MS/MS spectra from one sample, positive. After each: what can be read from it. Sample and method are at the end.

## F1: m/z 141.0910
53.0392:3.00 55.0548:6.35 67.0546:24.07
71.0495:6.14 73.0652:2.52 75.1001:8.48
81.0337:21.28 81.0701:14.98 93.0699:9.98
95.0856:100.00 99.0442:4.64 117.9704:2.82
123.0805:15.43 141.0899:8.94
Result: Ion C8H13O2+, likely [M+H]+ of C8H12O2; structure open. Retention time: 4.5 min.
Assigned peaks: 55.0548 C4H7+ (C4H6O2 lost); 67.0546 C5H7+ (C3H6O2 lost); 71.0495 C4H7O+ (C4H6O lost); 81.0337 C5H5O+ (C3H8O lost); 81.0701 C6H9+ (C2H4O2 lost); 93.0699 C7H9+ (CH4O2 lost); 95.0856 C7H11+ (CH2O2 lost); 99.0442 C5H7O2+ (C3H6 lost); 123.0805 C8H11O+ (H2O lost); 141.0899 C8H13O2+ precursor

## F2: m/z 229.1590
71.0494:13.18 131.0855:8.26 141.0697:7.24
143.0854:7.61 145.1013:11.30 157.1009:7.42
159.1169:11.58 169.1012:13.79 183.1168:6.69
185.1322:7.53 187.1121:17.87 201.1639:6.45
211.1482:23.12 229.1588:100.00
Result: The ion is C16H21O+. Retention time: 4.4 min.
Assigned peaks: 71.0494 C4H7O+ (C12H14 lost); 131.0855 C10H11+ (C6H10O lost); 141.0697 C11H9+ (C5H12O lost); 143.0854 C11H11+ (C5H10O lost); 145.1013 C11H13+ (C5H8O lost); 157.1009 C12H13+ (C4H8O lost); 159.1169 C12H15+ (C4H6O lost); 169.1012 C13H13+ (C3H8O lost); 183.1168 C14H15+ (C2H6O lost); 185.1322 C14H17+ (C2H4O lost); 187.1121 C13H15O+ (C3H6 lost); 201.1639 C15H21+ (CO lost); 211.1482 C16H19+ (H2O lost); 229.1588 C16H21O+ precursor

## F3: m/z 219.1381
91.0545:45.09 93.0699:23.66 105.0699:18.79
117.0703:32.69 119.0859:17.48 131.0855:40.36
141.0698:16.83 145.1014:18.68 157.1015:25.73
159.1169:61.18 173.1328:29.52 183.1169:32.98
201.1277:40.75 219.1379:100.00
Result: The ion is C14H19O2+. Retention time: 4.5 min.
Assigned peaks: 91.0545 C7H7+ (C7H12O2 lost); 93.0699 C7H9+ (C7H10O2 lost); 105.0699 C8H9+ (C6H10O2 lost); 117.0703 C9H9+ (C5H10O2 lost); 119.0859 C9H11+ (C5H8O2 lost); 131.0855 C10H11+ (C4H8O2 lost); 141.0698 C11H9+ (C3H10O2 lost); 145.1014 C11H13+ (C3H6O2 lost); 157.1015 C12H13+ (C2H6O2 lost); 159.1169 C12H15+ (C2H4O2 lost); 173.1328 C13H17+ (CH2O2 lost); 183.1169 C14H15+ (2 H2O lost); 201.1277 C14H17O+ (H2O lost); 219.1379 C14H19O2+ precursor

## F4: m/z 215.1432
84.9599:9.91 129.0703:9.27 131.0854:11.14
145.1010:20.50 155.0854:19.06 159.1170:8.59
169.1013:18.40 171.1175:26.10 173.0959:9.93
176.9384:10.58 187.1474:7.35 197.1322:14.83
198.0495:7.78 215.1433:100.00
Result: The ion is C15H19O+. Retention time: 4.3 min.
Assigned peaks: 129.0703 C10H9+ (C5H10O lost); 131.0854 C10H11+ (C5H8O lost); 145.1010 C11H13+ (C4H6O lost); 155.0854 C12H11+ (C3H8O lost); 159.1170 C12H15+ (C3H4O lost); 169.1013 C13H13+ (C2H6O lost); 171.1175 C13H15+ (C2H4O lost); 173.0959 C12H13O+ (C3H6 lost); 187.1474 C14H19+ (CO lost); 197.1322 C15H17+ (H2O lost); 215.1433 C15H19O+ precursor

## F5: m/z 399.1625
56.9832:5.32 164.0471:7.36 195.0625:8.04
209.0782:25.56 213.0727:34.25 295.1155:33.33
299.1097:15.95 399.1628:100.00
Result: Ion C17H28NaO9+, likely [M+Na]+ of C17H28O9; structure open. Retention time: 4.4 min.
Assigned peaks: 164.0471 C9H8O3+•; 195.0625 C8H12NaO4+; 209.0782 C9H14NaO4+ (C8H14O5 lost); 213.0727 C8H14NaO5+ (C9H14O4 lost); 295.1155 C13H20NaO6+ (C4H8O3 lost); 299.1097 C12H20NaO7+ (C5H8O2 lost); 399.1628 C17H28NaO9+ precursor
Candidates for C17H28O9 [M+Na]+, with the chance of each: 0.20 COC(=O)CC(C)OC(=O)CC(C)OC(=O)CC(C)OC(=O)CC(C)O (in silico); 0.80 something else

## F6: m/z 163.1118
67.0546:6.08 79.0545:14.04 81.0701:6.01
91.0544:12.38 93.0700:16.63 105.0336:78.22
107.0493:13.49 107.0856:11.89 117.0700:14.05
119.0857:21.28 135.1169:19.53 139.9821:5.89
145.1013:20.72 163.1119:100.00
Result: The ion is C11H15O+. Retention time: 4.2 min.
Assigned peaks: 67.0546 C5H7+ (C6H8O lost); 79.0545 C6H7+ (C5H8O lost); 81.0701 C6H9+ (C5H6O lost); 91.0544 C7H7+ (C4H8O lost); 93.0700 C7H9+ (C4H6O lost); 105.0336 C7H5O+ (C4H10 lost); 107.0493 C7H7O+ (C4H8 lost); 107.0856 C8H11+ (C3H4O lost); 117.0700 C9H9+ (C2H6O lost); 119.0857 C9H11+ (C2H4O lost); 135.1169 C10H15+ (CO lost); 145.1013 C11H13+ (H2O lost); 163.1119 C11H15O+ precursor

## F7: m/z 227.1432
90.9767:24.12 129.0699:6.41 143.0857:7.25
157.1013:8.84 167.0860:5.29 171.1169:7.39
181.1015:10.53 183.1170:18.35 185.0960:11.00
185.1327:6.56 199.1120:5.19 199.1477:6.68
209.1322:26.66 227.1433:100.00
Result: The ion is C16H19O+. Retention time: 4.4 min.
Assigned peaks: 129.0699 C10H9+ (C6H10O lost); 143.0857 C11H11+ (C5H8O lost); 157.1013 C12H13+ (C4H6O lost); 167.0860 C13H11+ (C3H8O lost); 171.1169 C13H15+ (C3H4O lost); 181.1015 C14H13+ (C2H6O lost); 183.1170 C14H15+ (C2H4O lost); 185.0960 C13H13O+ (C3H6 lost); 185.1327 C14H17+ (C2H2O lost); 199.1120 C14H15O+ (C2H4 lost); 199.1477 C15H19+ (CO lost); 209.1322 C16H17+ (H2O lost); 227.1433 C16H19O+ precursor

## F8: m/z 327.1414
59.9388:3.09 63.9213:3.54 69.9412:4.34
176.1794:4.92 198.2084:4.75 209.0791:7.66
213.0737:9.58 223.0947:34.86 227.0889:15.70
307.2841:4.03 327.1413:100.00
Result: Ion C14H24NaO7+, likely [M+Na]+ of C14H24O7; structure open. Retention time: 4.2 min.
Assigned peaks: 209.0791 C9H14NaO4+ (C5H10O3 lost); 213.0737 C8H14NaO5+ (C6H10O2 lost); 223.0947 C10H16NaO4+ (C4H8O3 lost); 227.0889 C9H16NaO5+ (C5H8O2 lost); 327.1413 C14H24NaO7+ precursor
Candidates for C14H24O7 [M+Na]+, with the chance of each: 0.23 CCOC(=O)CC(C)OC(=O)CC(C)OC(=O)CC(C)O; 0.03 6-[4-(4-hydroxybutanoyloxy)butanoyloxy]hexanoic acid, O=C(O)CCCCCOC(=O)CCCOC(=O)CCCO; 0.74 something else

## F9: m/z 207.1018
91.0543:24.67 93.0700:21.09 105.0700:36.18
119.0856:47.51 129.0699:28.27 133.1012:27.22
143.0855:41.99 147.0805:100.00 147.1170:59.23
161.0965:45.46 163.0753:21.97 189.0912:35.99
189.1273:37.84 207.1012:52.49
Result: The ion is C12H15O3+. Retention time: 4.2 min.
Assigned peaks: 91.0543 C7H7+ (C5H8O3 lost); 93.0700 C7H9+ (C5H6O3 lost); 105.0700 C8H9+ (C4H6O3 lost); 119.0856 C9H11+ (C3H4O3 lost); 129.0699 C10H9+ (C2H6O3 lost); 133.1012 C10H13+ (C2H2O3 lost); 143.0855 C11H11+ (CH2O2 + H2O lost); 147.0805 C10H11O+ (C2H4O2 lost); 161.0965 C11H13O+ (CH2O2 lost); 163.0753 C10H11O2+ (C2H4O lost); 189.0912 C12H13O2+ (H2O lost); 207.1012 C12H15O3+ precursor

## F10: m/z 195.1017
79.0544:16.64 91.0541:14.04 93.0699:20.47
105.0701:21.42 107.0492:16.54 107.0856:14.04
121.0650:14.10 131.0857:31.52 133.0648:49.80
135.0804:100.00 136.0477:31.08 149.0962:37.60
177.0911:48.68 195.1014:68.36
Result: The ion is C11H15O3+. Retention time: 4.4 min.
Assigned peaks: 79.0544 C6H7+ (C5H8O3 lost); 91.0541 C7H7+ (C4H8O3 lost); 93.0699 C7H9+ (C4H6O3 lost); 105.0701 C8H9+ (C3H6O3 lost); 107.0492 C7H7O+ (C4H8O2 lost); 107.0856 C8H11+ (C3H4O3 lost); 121.0650 C8H9O+ (C3H6O2 lost); 131.0857 C10H11+ (CH2O2 + H2O lost); 133.0648 C9H9O+ (C2H6O2 lost); 135.0804 C9H11O+ (C2H4O2 lost); 149.0962 C10H13O+ (CH2O2 lost); 177.0911 C11H13O2+ (H2O lost); 195.1014 C11H15O3+ precursor

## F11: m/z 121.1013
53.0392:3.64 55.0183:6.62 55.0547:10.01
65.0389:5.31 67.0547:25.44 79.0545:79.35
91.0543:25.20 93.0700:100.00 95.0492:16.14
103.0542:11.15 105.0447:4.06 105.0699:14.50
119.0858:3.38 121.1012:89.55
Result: The ion is C9H13+. Retention time: 4.1 min.
Assigned peaks: 55.0547 C4H7+ (C5H6 lost); 65.0389 C5H5+ (C4H8 lost); 67.0547 C5H7+ (C4H6 lost); 79.0545 C6H7+ (C3H6 lost); 91.0543 C7H7+ (C2H6 lost); 93.0700 C7H9+ (C2H4 lost); 105.0699 C8H9+ (CH4 lost); 121.1012 C9H13+ precursor

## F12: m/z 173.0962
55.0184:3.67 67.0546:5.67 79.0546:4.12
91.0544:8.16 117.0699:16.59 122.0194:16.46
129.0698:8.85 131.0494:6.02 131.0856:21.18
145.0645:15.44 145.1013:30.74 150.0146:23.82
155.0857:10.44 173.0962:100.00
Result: The ion is C12H13O+. Retention time: 4.3 min.
Assigned peaks: 55.0184 C3H3O+ (C9H10 lost); 67.0546 C5H7+ (C7H6O lost); 79.0546 C6H7+ (C6H6O lost); 91.0544 C7H7+ (C5H6O lost); 117.0699 C9H9+ (C3H4O lost); 129.0698 C10H9+ (C2H4O lost); 131.0494 C9H7O+ (C3H6 lost); 131.0856 C10H11+ (C2H2O lost); 145.0645 C10H9O+ (C2H4 lost); 145.1013 C11H13+ (CO lost); 155.0857 C12H11+ (H2O lost); 173.0962 C12H13O+ precursor

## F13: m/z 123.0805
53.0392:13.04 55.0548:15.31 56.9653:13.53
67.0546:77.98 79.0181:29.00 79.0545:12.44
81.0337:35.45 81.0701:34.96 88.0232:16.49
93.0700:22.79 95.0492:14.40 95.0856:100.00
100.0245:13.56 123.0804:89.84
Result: The ion is C8H11O+. May be an in-source fragment. Retention time: 4.5 min.
Assigned peaks: 53.0392 C4H5+ (C4H6O lost); 55.0548 C4H7+ (C4H4O lost); 67.0546 C5H7+ (C3H4O lost); 79.0181 C5H3O+ (C3H8 lost); 79.0545 C6H7+ (C2H4O lost); 81.0337 C5H5O+ (C3H6 lost); 81.0701 C6H9+ (C2H2O lost); 93.0700 C7H9+ (CH2O lost); 95.0492 C6H7O+ (C2H4 lost); 95.0856 C7H11+ (CO lost); 123.0804 C8H11O+ precursor

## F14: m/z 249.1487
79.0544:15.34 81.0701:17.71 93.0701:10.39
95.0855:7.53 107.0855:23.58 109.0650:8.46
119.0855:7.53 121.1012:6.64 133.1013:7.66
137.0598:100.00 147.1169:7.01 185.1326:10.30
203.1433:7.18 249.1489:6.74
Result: Ion C15H21O3+, likely [M+H]+ of C15H20O3; structure open. Retention time: 4.3 min.
Assigned peaks: 79.0544 C6H7+ (C9H14O3 lost); 81.0701 C6H9+ (C9H12O3 lost); 93.0701 C7H9+ (C8H12O3 lost); 95.0855 C7H11+ (C8H10O3 lost); 107.0855 C8H11+ (C7H10O3 lost); 109.0650 C7H9O+ (C8H12O2 lost); 119.0855 C9H11+ (C6H10O3 lost); 121.1012 C9H13+ (C6H8O3 lost); 133.1013 C10H13+ (C5H8O3 lost); 137.0598 C8H9O2+ (C7H12O lost); 147.1169 C11H15+ (C4H6O3 lost); 185.1326 C14H17+ (CH2O2 + H2O lost); 203.1433 C14H19O+ (CH2O2 lost); 249.1489 C15H21O3+ precursor

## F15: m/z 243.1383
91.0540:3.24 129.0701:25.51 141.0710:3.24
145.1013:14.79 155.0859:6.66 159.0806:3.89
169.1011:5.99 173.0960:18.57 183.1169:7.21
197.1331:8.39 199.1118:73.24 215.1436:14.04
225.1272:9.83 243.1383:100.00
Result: The ion is C16H19O2+. Retention time: 4.2 min.
Assigned peaks: 91.0540 C7H7+ (C9H12O2 lost); 129.0701 C10H9+ (C6H10O2 lost); 145.1013 C11H13+ (C5H6O2 lost); 155.0859 C12H11+ (C4H8O2 lost); 159.0806 C11H11O+ (C5H8O lost); 169.1011 C13H13+ (C3H6O2 lost); 173.0960 C12H13O+ (C4H6O lost); 183.1169 C14H15+ (C2H4O2 lost); 197.1331 C15H17+ (CH2O2 lost); 199.1118 C14H15O+ (C2H4O lost); 215.1436 C15H19O+ (CO lost); 225.1272 C16H17O+ (H2O lost); 243.1383 C16H19O2+ precursor

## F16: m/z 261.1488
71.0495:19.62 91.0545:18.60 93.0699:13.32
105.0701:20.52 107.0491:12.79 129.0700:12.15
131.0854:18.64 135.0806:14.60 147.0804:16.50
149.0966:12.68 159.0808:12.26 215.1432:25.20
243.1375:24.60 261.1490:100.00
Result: The ion is C16H21O3+. Retention time: 4.2 min.
Assigned peaks: 71.0495 C4H7O+ (C12H14O2 lost); 91.0545 C7H7+ (C9H14O3 lost); 93.0699 C7H9+ (C9H12O3 lost); 105.0701 C8H9+ (C8H12O3 lost); 107.0491 C7H7O+ (C9H14O2 lost); 129.0700 C10H9+ (C6H12O3 lost); 131.0854 C10H11+ (C6H10O3 lost); 135.0806 C9H11O+ (C7H10O2 lost); 147.0804 C10H11O+ (C6H10O2 lost); 149.0966 C10H13O+ (C6H8O2 lost); 159.0808 C11H11O+ (C5H10O2 lost); 215.1432 C15H19O+ (CH2O2 lost); 243.1375 C16H19O2+ (H2O lost); 261.1490 C16H21O3+ precursor

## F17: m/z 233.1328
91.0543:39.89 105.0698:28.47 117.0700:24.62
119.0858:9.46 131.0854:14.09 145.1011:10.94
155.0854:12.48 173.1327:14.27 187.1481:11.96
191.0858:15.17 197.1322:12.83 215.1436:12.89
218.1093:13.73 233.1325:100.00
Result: The ion is C18H17+. Retention time: 4.5 min.
Assigned peaks: 91.0543 C7H7+ (C11H10 lost); 105.0698 C8H9+ (C10H8 lost); 117.0700 C9H9+ (C9H8 lost); 119.0858 C9H11+ (C9H6 lost); 131.0854 C10H11+ (C8H6 lost); 145.1011 C11H13+ (C7H4 lost); 155.0854 C12H11+ (C6H6 lost); 191.0858 C15H11+ (C3H6 lost); 218.1093 C17H14+•; 233.1325 C18H17+ precursor

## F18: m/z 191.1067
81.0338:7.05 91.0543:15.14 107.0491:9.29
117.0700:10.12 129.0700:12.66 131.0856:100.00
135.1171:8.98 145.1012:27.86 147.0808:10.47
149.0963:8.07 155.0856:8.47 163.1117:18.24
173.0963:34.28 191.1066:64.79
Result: The ion is C12H15O2+. Retention time: 4.2 min.
Assigned peaks: 81.0338 C5H5O+ (C7H10O lost); 91.0543 C7H7+ (C5H8O2 lost); 107.0491 C7H7O+ (C5H8O lost); 117.0700 C9H9+ (C3H6O2 lost); 129.0700 C10H9+ (C2H6O2 lost); 131.0856 C10H11+ (C2H4O2 lost); 135.1171 C10H15+ (C2O2 lost); 145.1012 C11H13+ (CH2O2 lost); 147.0808 C10H11O+ (C2H4O lost); 149.0963 C10H13O+ (C2H2O lost); 155.0856 C12H11+ (2 H2O lost); 163.1117 C11H15O+ (CO lost); 173.0963 C12H13O+ (H2O lost); 191.1066 C12H15O2+ precursor

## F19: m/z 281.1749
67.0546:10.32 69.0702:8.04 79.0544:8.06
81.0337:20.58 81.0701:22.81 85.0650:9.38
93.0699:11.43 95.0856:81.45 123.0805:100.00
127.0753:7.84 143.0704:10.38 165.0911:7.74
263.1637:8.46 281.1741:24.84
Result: The ion is C16H25O4+. Retention time: 4.3 min.
Assigned peaks: 67.0546 C5H7+; 69.0702 C5H9+; 79.0544 C6H7+; 81.0337 C5H5O+; 81.0701 C6H9+; 85.0650 C5H9O+ (C11H16O3 lost); 93.0699 C7H9+ (C9H16O4 lost); 95.0856 C7H11+ (C9H14O4 lost); 123.0805 C8H11O+ (C8H14O3 lost); 127.0753 C7H11O2+ (C9H14O2 lost); 143.0704 C7H11O3+ (C9H14O lost); 165.0911 C10H13O2+ (C6H12O2 lost); 263.1637 C16H23O3+ (H2O lost); 281.1741 C16H25O4+ precursor

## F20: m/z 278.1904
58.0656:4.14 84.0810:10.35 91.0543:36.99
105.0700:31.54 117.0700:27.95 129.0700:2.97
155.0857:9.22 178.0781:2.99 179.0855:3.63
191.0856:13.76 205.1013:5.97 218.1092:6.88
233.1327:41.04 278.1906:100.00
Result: [M+H]+, C20H23N, CN(C)CCC=C1c2ccccc2CCc2ccccc21, Amitriptyline [level 2]. Retention time: 4.4 min.
Assigned peaks: 58.0656 C3H8N+ dimethyliminium; 84.0810 C5H10N+ (C15H14 lost); 91.0543 C7H7+ benzyl/tropylium; 105.0700 C8H9+ (C12H15N lost); 117.0700 C9H9+ (C11H15N lost); 129.0700 C10H9+ (C10H15N lost); 155.0857 C12H11+ (C8H13N lost); 179.0855 C14H11+ (C6H13N lost); 191.0856 C15H11+ (C5H13N lost); 205.1013 C16H13+ (*C=C1c2ccccc2CCc2ccccc21); 218.1092 C17H14+•; 233.1327 C18H17+ (C2H7N lost); 278.1906 C20H24N+ precursor

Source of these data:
Source given for the study: environmental samples
MS platform: Q Exactive
Method: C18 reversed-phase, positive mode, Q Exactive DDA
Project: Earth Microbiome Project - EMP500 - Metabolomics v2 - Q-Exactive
